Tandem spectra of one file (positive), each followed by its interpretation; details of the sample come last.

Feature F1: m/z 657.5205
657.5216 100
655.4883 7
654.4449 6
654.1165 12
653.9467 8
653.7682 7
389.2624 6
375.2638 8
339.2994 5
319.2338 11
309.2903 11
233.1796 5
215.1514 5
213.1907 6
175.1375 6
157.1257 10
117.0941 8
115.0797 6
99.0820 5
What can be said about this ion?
Not annotated. Eluted at 11.2 min.

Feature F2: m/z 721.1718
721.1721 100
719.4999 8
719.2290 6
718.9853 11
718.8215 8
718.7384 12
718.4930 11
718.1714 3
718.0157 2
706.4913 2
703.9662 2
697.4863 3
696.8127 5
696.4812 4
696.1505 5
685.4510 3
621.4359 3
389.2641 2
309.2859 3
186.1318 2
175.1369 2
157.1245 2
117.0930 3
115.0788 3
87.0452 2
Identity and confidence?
Not annotated. Eluted at 12.2 min.

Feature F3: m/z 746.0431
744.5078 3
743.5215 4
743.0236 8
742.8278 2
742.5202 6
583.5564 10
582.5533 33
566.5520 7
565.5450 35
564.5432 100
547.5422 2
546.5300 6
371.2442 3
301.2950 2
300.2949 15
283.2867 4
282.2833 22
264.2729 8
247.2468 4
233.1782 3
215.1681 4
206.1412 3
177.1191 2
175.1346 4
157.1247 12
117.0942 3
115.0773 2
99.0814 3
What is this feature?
No annotation. Eluted at 10.7 min.

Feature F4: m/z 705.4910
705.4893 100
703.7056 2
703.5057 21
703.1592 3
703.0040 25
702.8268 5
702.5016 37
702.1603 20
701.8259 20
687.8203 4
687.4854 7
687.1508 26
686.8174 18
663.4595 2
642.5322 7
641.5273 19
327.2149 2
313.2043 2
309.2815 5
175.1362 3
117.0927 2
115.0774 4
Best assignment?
No annotation. Eluted at 12.0 min.

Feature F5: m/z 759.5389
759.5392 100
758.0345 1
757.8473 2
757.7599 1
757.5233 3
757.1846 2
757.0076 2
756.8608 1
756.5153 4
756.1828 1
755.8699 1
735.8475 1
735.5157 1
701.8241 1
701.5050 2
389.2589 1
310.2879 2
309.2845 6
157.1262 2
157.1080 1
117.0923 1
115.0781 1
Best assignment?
Not annotated. Eluted at 11.9 min.

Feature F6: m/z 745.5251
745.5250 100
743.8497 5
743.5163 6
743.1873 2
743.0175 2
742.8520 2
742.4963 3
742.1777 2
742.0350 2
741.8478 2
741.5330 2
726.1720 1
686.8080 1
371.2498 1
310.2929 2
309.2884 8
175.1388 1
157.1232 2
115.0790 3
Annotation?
No annotation. Eluted at 11.4 min.

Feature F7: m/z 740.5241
737.4951 3
639.4939 2
601.5143 8
600.5063 45
599.5049 100 C39H67O4+ loss of C2H8NO4P
554.3691 2
525.3555 2
505.3366 2
496.8362 2
496.3335 3
467.3051 2
447.2906 2
438.7939 2
438.2917 4
409.2642 2
389.2520 2
380.2423 2
337.2734 6 C21H37O3+
306.2806 8 C20H36NO+
304.2646 2
263.2376 7 C18H31O+
245.2262 2
233.1751 2
186.1252 2
164.0098 2
123.1181 2
117.0900 2
109.1016 2
What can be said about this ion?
phosphatidylethanolamine; PE 36:4; C41H74NO8P; [M+H]+. Only the total of carbons and double bonds is known. Eluted at 13.1 min.

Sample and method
Source given for the study: food metagenome
Mass spectrometer: maXis
Sample metadata: method: C18 reverse phase, positive ESI, maXis Impact HD; material: food; extract: ethanol-water
Title: GFOP - Food - Plate1-26;28
Repository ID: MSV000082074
